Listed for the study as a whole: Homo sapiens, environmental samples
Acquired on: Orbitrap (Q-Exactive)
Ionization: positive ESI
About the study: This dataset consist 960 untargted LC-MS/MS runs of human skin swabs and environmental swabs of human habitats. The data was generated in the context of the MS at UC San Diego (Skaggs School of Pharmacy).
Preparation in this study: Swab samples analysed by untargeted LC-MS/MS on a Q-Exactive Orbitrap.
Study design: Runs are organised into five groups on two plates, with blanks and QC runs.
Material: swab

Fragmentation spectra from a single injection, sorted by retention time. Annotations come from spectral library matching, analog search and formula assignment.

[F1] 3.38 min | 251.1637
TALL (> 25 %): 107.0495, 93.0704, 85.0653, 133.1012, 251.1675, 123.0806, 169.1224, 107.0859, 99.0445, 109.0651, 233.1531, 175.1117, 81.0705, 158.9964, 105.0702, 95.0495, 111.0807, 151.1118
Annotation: Not annotated.

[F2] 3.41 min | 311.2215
TALL (> 25 %): 193.1586 [C13H21O+], 107.0858 [C8H11+], 211.1690 [C13H23O2+], 127.1118 [C8H15O+], 125.0962, 175.1480 [C13H19+], 155.1065 [C9H15O2+], 123.0805, 105.0702 [C8H9+], 189.1273, 293.2104, 109.1014 [C8H13+], 275.2001 [C18H27O2+ (2 H2O lost)], 99.0808 [C6H11O+], 165.1273 [C11H17O+], 99.0444 [C5H7O2+], 133.1012 [C10H13+], 93.0703 [C7H9+]
Annotation: The ion is C18H31O4+.

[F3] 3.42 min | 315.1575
TALL (> 25 %): 107.0495 [C7H7O+], 133.0649 [C9H9O+]
MEDIUM (5–25 %): 149.0597, 108.0528, 134.0682
SHORT (≤ 5 %): 177.0910, 191.1066, 105.0703 [C8H9+], 155.1065, 281.1737, 121.0649 [C8H9O+], 99.0445, 169.0974, 100.0398
Annotation: Formula C19H22O4, ion [M+H]+. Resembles Platyphyllonol (O=C(CCc1ccc(O)cc1)CC(O)CCc1ccc(O)cc1) but not peak for peak; possibly an isomer. Class: Phenylpropanoids and polyketides / Diarylheptanoids.

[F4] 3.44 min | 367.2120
TALL (> 25 %): 367.2101 [precursor], 99.0445 [C5H7O2+]
MEDIUM (5–25 %): 165.0907 [C10H13O2+], 109.0652 [C7H9O+], 123.0806, 93.0704 [C7H9+], 107.0858 [C8H11+], 95.0860 [C7H11+], 95.0496 [C6H7O+], 81.0705 [C6H9+], 183.1017 [C10H15O3+], 125.0962, 137.0961 [C9H13O+], 349.2052, 149.0963 [C10H13O+], 135.0804, 97.0652 [C6H9O+], 119.0858 [C9H11+]
Annotation: Best ion formula, uncertain: C20H31O6+.

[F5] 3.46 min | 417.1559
TALL (> 25 %): 167.0702 [C9H11O3+], 181.0494 [C9H9O4+], 191.0701 [C11H11O3+], 330.1096 [C18H18O6+•]
MEDIUM (5–25 %): 173.0597 [C11H9O2+], 205.0855 [C12H13O3+], 315.0860 [C17H15O6+], 417.1607, 99.0445 [C5H7O2+], 387.1429, 163.0752 [C10H11O2+], 233.0801, 217.0862 [C13H13O3+], 168.0736, 125.0961, 107.0493 [C7H7O+], 193.0862 [C11H13O3+], 131.0493 [C9H7O+]
Annotation: The ion is C22H25O8+.

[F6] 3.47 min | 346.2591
TALL (> 25 %): 76.0399 [C2H6NO2+], 125.0962, 310.2374 [C18H32NO3+ (2 H2O lost)], 311.2171, 95.0860 [C7H11+]
MEDIUM (5–25 %): 293.2107 [C18H29O3+ (2 H2O + NH3 lost)], 235.2054 [C16H27O+], 155.1066 [C9H15O2+], 109.1015 [C8H13+], 81.0705 [C6H9+], 127.1118 [C8H15O+], 275.2004 [C18H27O2+ (H9NO3 lost)], 217.1950 [C16H25+], 121.1014, 135.1169 [C10H15+], 107.0858 [C8H11+], 93.0703 [C7H9+], 123.0806
Annotation: Ion C18H36NO5+, likely [M+H]+ of C18H35NO5; structure open. Class: Carboxylic acids and derivatives.

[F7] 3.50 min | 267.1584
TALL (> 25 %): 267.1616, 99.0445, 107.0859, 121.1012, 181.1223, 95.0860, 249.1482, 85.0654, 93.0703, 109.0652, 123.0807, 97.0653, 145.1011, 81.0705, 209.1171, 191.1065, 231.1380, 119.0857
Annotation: No confident match or formula.

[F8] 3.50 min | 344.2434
TALL (> 25 %): 76.0399 [C2H6NO2+], 95.0860 [C7H11+], 251.2003 [C16H27O2+ (C2H7NO3 lost)], 109.1015 [C8H13+], 326.2321 [C18H32NO4+ (H2O lost)], 81.0704 [C6H9+], 310.2373
MEDIUM (5–25 %): 121.1013, 233.1897 [C16H25O+], 308.2217 [C18H30NO3+ (2 H2O lost)], 125.0962, 135.1168 [C10H15+], 93.0703 [C7H9+], 107.0858 [C8H11+], 215.1796 [C16H23+], 133.1011 [C10H13+], 123.1170 [C9H15+], 280.2269 [C17H30NO2+ (CH2O2 + H2O lost)]
Annotation: Ion C18H34NO5+, likely [M+H]+ of C18H33NO5; structure open. Class: Carboxylic acids and derivatives.
Structure candidates for C18H33NO5 [M+H]+, most likely first: 0.09 O=C(O)CNC(=O)CCCCCCCCC(=O)CCCCCCO (in silico); 0.03 16-(carboxymethylamino)-16-oxohexadecanoic acid, O=C(O)CCCCCCCCCCCCCCC(=O)NCC(=O)O (in silico); 0.88 other

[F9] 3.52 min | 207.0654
TALL (> 25 %): 207.0651 [precursor], 149.0597 [C9H9O2+ (C2H2O2 lost)], 121.0650 [C8H9O+ (C3H2O3 lost)], 179.0702 [C10H11O3+ (CO lost)], 164.0467 [C9H8O3+•]
MEDIUM (5–25 %): 147.0440 [C9H7O2+ (C2H4O2 lost)], 177.0546 [C10H9O3+ (CH2O lost)], 106.0417 [C7H6O+•], 119.0493 [C8H7O+ (C3H4O3 lost)], 151.0753 [C9H11O2+ (C2O2 lost)], 158.9964, 91.0547 [C7H7+], 149.0960, 192.0416 [C10H8O4+•], 93.0704 [C7H9+], 177.0069, 98.9758, 153.0909
Annotation: The ion is C11H11O4+.
Structure candidates, most likely first: 0.07 4-(hydroxymethyl)-5,7-dimethoxy-3H-2-benzofuran-1-one, COc1cc(OC)c2c(c1CO)COC2=O as [M+H-H2O]+; 0.04 5,7-dimethoxy-1-benzofuran-2-carbaldehyde, COc1cc(OC)c2oc(C=O)cc2c1 as [M+H]+; 0.89 other

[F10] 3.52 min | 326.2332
TALL (> 25 %): 76.0399 [C2H6NO2+], 95.0860 [C7H11+], 251.2003 [C16H27O2+ (C2H5NO2 lost)], 81.0705 [C6H9+], 109.1015 [C8H13+], 163.1116 [C11H15O+], 249.1846 [C16H25O2+ (C2H7NO2 lost)], 121.1013, 107.0860 [C8H11+], 93.0704 [C7H9+], 135.1168 [C10H15+], 233.1897 [C16H25O+ (C2H7NO3 lost)], 127.1118 [C8H15O+], 97.0652 [C6H9O+], 326.2377, 123.0807
MEDIUM (5–25 %): 99.0809 [C6H11O+], 133.1012 [C10H13+]
Annotation: The ion is C18H32NO4+. Class: Carboxylic acids and derivatives. Possibly an in-source product of F8.

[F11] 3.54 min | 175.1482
TALL (> 25 %): 175.1481 [precursor], 133.1012 [C10H13+ (C3H6 lost)], 119.0857 [C9H11+ (C4H8 lost)]
MEDIUM (5–25 %): 105.0702 [C8H9+ (C5H10 lost)], 81.0704 [C6H9+ (C7H10 lost)], 95.0860 [C7H11+ (C6H8 lost)], 147.1168 [C11H15+ (C2H4 lost)], 134.1045, 107.0858 [C8H11+ (C5H8 lost)], 93.0703 [C7H9+ (C6H10 lost)], 91.0547 [C7H7+ (C6H12 lost)], 117.0387, 143.0723, 120.0890
SHORT (≤ 5 %): 106.0416, 152.0773, 131.0856 [C10H11+ (C3H8 lost)], 149.0596
Annotation: The ion is C13H19+.
Structure candidates for C13H20O [M+H-H2O]+, most likely first: 0.12 2,5,5-trimethyl-1,3,6,7-tetrahydronaphthalen-2-ol, CC1(O)CC=C2C(=CCCC2(C)C)C1; 0.03 CC1=CC2=CC(O)CC(C)(C)C2CC1 (in silico); 0.85 other

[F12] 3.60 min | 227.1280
TALL (> 25 %): 109.1015 [C8H13+], 227.1275 [precursor], 123.0806, 125.0963, 167.0703 [C9H11O3+ (C3H8O lost)], 151.1119 [C10H15O+ (C2H4O3 lost)], 209.1536, 107.0859 [C8H11+], 81.0706 [C6H9+], 121.1015, 97.1016 [C7H13+]
MEDIUM (5–25 %): 163.1116 [C11H15O+ (CH2O2 + H2O lost)], 127.1119 [C8H15O+], 93.0704 [C7H9+], 99.0445 [C5H7O2+], 183.1020 [C10H15O3+ (C2H4O lost)], 95.0861 [C7H11+], 99.0808 [C6H11O+]
Annotation: The ion is C12H19O4+.

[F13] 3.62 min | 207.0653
TALL (> 25 %): 207.0651 [precursor], 149.0597 [C9H9O2+ (C2H2O2 lost)], 179.0702 [C10H11O3+ (CO lost)], 121.0650 [C8H9O+ (C3H2O3 lost)]
MEDIUM (5–25 %): 164.0467 [C9H8O3+•], 147.0440 [C9H7O2+ (C2H4O2 lost)], 177.0546 [C10H9O3+ (CH2O lost)], 119.0493 [C8H7O+ (C3H4O3 lost)], 106.0416 [C7H6O+•], 149.0960, 91.0547 [C7H7+], 151.0753 [C9H11O2+ (C2O2 lost)], 93.0703 [C7H9+], 192.0415 [C10H8O4+•], 153.0909, 93.0339 [C6H5O+], 181.0858, 125.0599 [C7H9O2+ (C4H2O2 lost)]
Annotation: The ion is C11H11O4+.

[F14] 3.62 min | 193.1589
TALL (> 25 %): 135.1168 [C10H15+ (C3H6O lost)], 175.1481 [C13H19+ (H2O lost)], 133.1012 [C10H13+ (C3H8O lost)], 107.0858 [C8H11+ (C5H10O lost)]
MEDIUM (5–25 %): 193.1586 [precursor], 119.0857 [C9H11+ (C4H10O lost)], 93.0703 [C7H9+], 136.1201, 105.0702 [C8H9+ (C5H12O lost)], 137.0960 [C9H13O+ (C4H8 lost)], 161.0596, 176.1514, 95.0859 [C7H11+ (C6H10O lost)], 81.0704 [C6H9+]
SHORT (≤ 5 %): 123.1169 [C9H15+ (C4H6O lost)], 147.1167 [C11H15+ (C2H6O lost)], 133.0650, 134.1045
Annotation: Ion C13H21O+, likely [M+H]+ of C13H20O; structure open.
Structure candidates for C13H20O [M+H]+, most likely first: 0.10 Ionone, CC(=O)C=CC1C(C)=CCCC1(C)C; 0.05 1-(3-methyl-6-prop-1-en-2-ylcyclohex-2-en-1-yl)propan-2-one, C=C(C)C1CCC(C)=CC1CC(C)=O; 0.04 pseudoionone, CC(=O)C=CC=C(C)CCC=C(C)C; 0.81 other

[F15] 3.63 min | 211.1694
TALL (> 25 %): 135.1168 [C10H15+ (C3H8O2 lost)], 99.0444 [C5H7O2+], 175.1480 [C13H19+ (2 H2O lost)], 133.1012 [C10H13+ (C3H10O2 lost)], 149.0597, 119.0857
MEDIUM (5–25 %): 93.0703 [C7H9+], 107.0858 [C8H11+], 95.0860 [C7H11+], 153.1273 [C10H17O+ (C3H6O lost)], 105.0338, 141.0909 [C8H13O2+ (C5H10 lost)], 81.0704 [C6H9+], 85.0653 [C5H9O+], 193.1586 [C13H21O+ (H2O lost)], 105.0702 [C8H9+], 136.1201, 109.1015 [C8H13+]
Annotation: Ion C13H23O2+, likely [M+H]+ of C13H22O2; structure open.

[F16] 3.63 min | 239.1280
TALL (> 25 %): 105.0338 [C7H5O+], 163.0753 [C10H11O2+ (C3H8O2 lost)]
MEDIUM (5–25 %): 164.0786, 106.0371
SHORT (≤ 5 %): 95.0496
Annotation: Ion C13H19O4+, likely [M+H]+ of C13H18O4; structure open. Class: Benzene and substituted derivatives.

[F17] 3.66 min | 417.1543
TALL (> 25 %): 167.0702 [C9H11O3+], 181.0495 [C9H9O4+], 191.0702 [C11H11O3+], 212.2007
MEDIUM (5–25 %): 99.0445 [C5H7O2+], 173.0596 [C11H9O2+], 206.0457, 387.1436 [C21H23O7+ (CH2O lost)], 168.0737, 233.0805 [C13H13O4+], 205.0858 [C12H13O3+], 330.1091, 182.0531, 125.0963, 163.0754 [C10H11O2+], 131.0493 [C9H7O+], 107.0494 [C7H7O+], 235.1000
Annotation: The ion is C22H25O8+.

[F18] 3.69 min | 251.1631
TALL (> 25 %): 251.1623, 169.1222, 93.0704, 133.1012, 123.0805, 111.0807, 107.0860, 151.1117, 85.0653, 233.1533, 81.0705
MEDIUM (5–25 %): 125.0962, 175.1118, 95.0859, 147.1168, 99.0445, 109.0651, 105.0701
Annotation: No annotation.

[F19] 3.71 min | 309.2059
TALL (> 25 %): 205.1222 [C13H17O2+], 99.0444 [C5H7O2+], 223.1326 [C13H19O3+ (C5H10O lost)], 291.1949 [C18H27O3+ (H2O lost)], 127.1118 [C8H15O+], 109.0651 [C7H9O+], 123.0806, 163.1116 [C11H15O+], 107.0858 [C8H11+]
MEDIUM (5–25 %): 125.0962, 273.1850 [C18H25O2+ (2 H2O lost)], 93.0703 [C7H9+], 211.0750, 155.1065 [C9H15O2+], 95.0860 [C7H11+], 137.0961 [C9H13O+], 83.0497 [C5H7O+], 145.1010 [C11H13+]
Annotation: The ion is C18H29O4+.

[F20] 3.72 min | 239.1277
TALL (> 25 %): 105.0337 [C7H5O+], 163.0751 [C10H11O2+ (C3H8O2 lost)]
MEDIUM (5–25 %): 164.0784, 106.0370
SHORT (≤ 5 %): 95.0495
Annotation: Ion C13H19O4+, likely [M+H]+ of C13H18O4; structure open. Class: Benzene and substituted derivatives.

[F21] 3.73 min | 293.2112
TALL (> 25 %): 107.0858 [C8H11+], 95.0860 [C7H11+], 99.0444 [C5H7O2+], 123.0807, 149.0959 [C10H13O+], 93.0704 [C7H9+], 109.0650 [C7H9O+], 125.0961, 99.0808 [C6H11O+], 121.1013, 277.1844, 81.0705 [C6H9+], 119.0858 [C9H11+], 153.0908 [C9H13O2+], 133.1013 [C10H13+], 147.1168 [C11H15+], 127.0754 [C7H11O2+], 127.1118 [C8H15O+]
Annotation: The ion is C18H29O3+.

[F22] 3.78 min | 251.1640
TALL (> 25 %): 251.1636 [precursor], 125.0962, 169.1222 [C10H17O2+ (C5H6O lost)], 93.0703 [C7H9+], 133.1012 [C10H13+], 233.1534 [C15H21O2+ (H2O lost)], 123.0806, 85.0653 [C5H9O+], 99.0445 [C5H7O2+], 175.1116 [C12H15O+ (C3H8O2 lost)], 107.0859 [C8H11+], 151.1116 [C10H15O+], 95.0859 [C7H11+], 109.0651 [C7H9O+]
MEDIUM (5–25 %): 81.0704 [C6H9+], 111.0807 [C7H11O+], 105.0702 [C8H9+], 149.0961 [C10H13O+]
Annotation: The ion is C15H23O3+.

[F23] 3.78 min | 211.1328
TALL (> 25 %): 99.0444 [C5H7O2+], 149.0596 [C9H9O2+ (C3H10O lost)], 85.0653 [C5H9O+], 133.1012 [C10H13+ (C2H6O3 lost)], 113.0599 [C6H9O2+ (C6H10O lost)], 105.0338 [C7H5O+], 175.1113 [C12H15O+ (2 H2O lost)], 101.0600 [C5H9O2+], 193.1222 [C12H17O2+ (H2O lost)], 105.0702 [C8H9+], 135.1167 [C10H15+ (C2H4O3 lost)], 147.1167 [C11H15+ (CH2O2 + H2O lost)], 107.0858 [C8H11+], 119.0857 [C9H11+ (C3H8O3 lost)]
MEDIUM (5–25 %): 81.0704 [C6H9+], 95.0859 [C7H11+], 153.0909 [C9H13O2+ (C3H6O lost)], 93.0703 [C7H9+]
Annotation: The ion is C12H19O3+.

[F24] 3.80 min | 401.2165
TALL (> 25 %): 83.0861 [C6H11+], 125.0962, 401.2167 [precursor], 97.1016 [C7H13+], 175.0964 [C8H15O4+], 189.1120 [C9H17O4+], 111.0807 [C7H11O+], 227.1275 [C12H19O4+], 213.1120 [C11H17O4+]
MEDIUM (5–25 %): 157.0858 [C8H13O3+], 107.0858 [C8H11+], 171.1014 [C9H15O3+], 383.2048, 129.0910 [C7H13O2+], 139.0753 [C8H11O2+], 135.0805, 93.0704 [C7H9+], 79.0548 [C6H7+]
Annotation: Best ion formula, uncertain: C20H33O8+.

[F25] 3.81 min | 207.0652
TALL (> 25 %): 207.0650 [precursor], 149.0596 [C9H9O2+ (C2H2O2 lost)], 179.0701 [C10H11O3+ (CO lost)], 164.0466 [C9H8O3+•]
MEDIUM (5–25 %): 147.0440 [C9H7O2+ (C2H4O2 lost)], 121.0649 [C8H9O+ (C3H2O3 lost)], 119.0493 [C8H7O+ (C3H4O3 lost)], 151.0752 [C9H11O2+ (C2O2 lost)], 106.0416 [C7H6O+•], 177.0546 [C10H9O3+ (CH2O lost)], 91.0547 [C7H7+], 192.0415 [C10H8O4+•], 93.0339 [C6H5O+], 93.0703 [C7H9+], 136.0519 [C8H8O2+•], 181.0858, 153.0908, 125.0598 [C7H9O2+ (C4H2O2 lost)]
Annotation: The ion is C11H11O4+.

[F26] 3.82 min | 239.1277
TALL (> 25 %): 105.0338 [C7H5O+], 163.0751 [C10H11O2+ (C3H8O2 lost)]
MEDIUM (5–25 %): 164.0785, 106.0370
SHORT (≤ 5 %): 117.0911, 123.0442, 95.0495
Annotation: Ion C13H19O4+, likely [M+H]+ of C13H18O4; structure open. Class: Benzene and substituted derivatives.

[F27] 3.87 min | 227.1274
TALL (> 25 %): 227.1275 [precursor], 109.1015 [C8H13+], 125.0963, 209.1534, 123.0806, 97.1017 [C7H13+], 167.0701 [C9H11O3+ (C3H8O lost)], 151.1118 [C10H15O+ (C2H4O3 lost)], 107.0859 [C8H11+], 99.0445 [C5H7O2+], 189.1121 [C9H17O4+ (C3H2 lost)]
MEDIUM (5–25 %): 81.0704 [C6H9+], 83.0861 [C6H11+], 95.0860 [C7H11+], 93.0703 [C7H9+], 191.1431, 121.1014, 133.1012 [C10H13+ (C2H6O4 lost)]
Annotation: The ion is C12H19O4+. May be an in-source fragment.

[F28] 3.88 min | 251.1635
TALL (> 25 %): 125.0962, 251.1632 [precursor], 93.0703 [C7H9+], 133.1012 [C10H13+], 169.1223 [C10H17O2+ (C5H6O lost)], 123.0806, 151.1117 [C10H15O+], 175.1117 [C12H15O+ (C3H8O2 lost)], 107.0858 [C8H11+], 85.0653 [C5H9O+], 99.0445 [C5H7O2+], 109.0651 [C7H9O+], 95.0859 [C7H11+], 81.0704 [C6H9+], 233.1533 [C15H21O2+ (H2O lost)], 135.0805, 111.0807 [C7H11O+], 109.1016 [C8H13+]
Annotation: The ion is C15H23O3+.

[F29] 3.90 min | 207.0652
TALL (> 25 %): 207.0651 [precursor], 149.0597 [C9H9O2+ (C2H2O2 lost)], 179.0701 [C10H11O3+ (CO lost)], 164.0466 [C9H8O3+•], 147.0440 [C9H7O2+ (C2H4O2 lost)]
MEDIUM (5–25 %): 121.0649 [C8H9O+ (C3H2O3 lost)], 119.0493 [C8H7O+ (C3H4O3 lost)], 151.0753 [C9H11O2+ (C2O2 lost)], 177.0545 [C10H9O3+ (CH2O lost)], 123.0806, 106.0416 [C7H6O+•], 91.0547 [C7H7+], 192.0415 [C10H8O4+•], 136.0518 [C8H8O2+•], 93.0703 [C7H9+], 153.0909, 93.0339 [C6H5O+], 149.0960
Annotation: The ion is C11H11O4+.
